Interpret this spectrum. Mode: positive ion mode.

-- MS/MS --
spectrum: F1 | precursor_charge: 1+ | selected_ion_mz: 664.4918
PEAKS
(71.086 13%) [C5H11+] (95.085 28%) [C7H11+] (97.102 9%) [C7H13+]
(109.101 18%) [C8H13+] (111.117 7%) [C8H15+] (123.117 11%) [C9H15+]
(137.132 6%) [C10H17+] (211.206 12%) [C14H27O+] (254.247 12%) [C16H32NO+]
(285.242 5%) [C17H33O3+] (521.454 8%) [C33H61O4+ (C2H10NO4P lost)] (523.471 100%) [C33H63O4+ (C2H8NO4P lost)]
(664.489 21%) [C35H71NO8P+ (precursor)]
Fragments are those of a phosphatidylethanolamine. Mass fits PE 30:0, C35H70NO8P, as [M+H]+. It comes off at 15.5 min.

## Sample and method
Species: Pseudoalteromonas
Acquired on: impact II
This injection: extract: Lyophilized; medium: broth; strain: McH1-7
Title: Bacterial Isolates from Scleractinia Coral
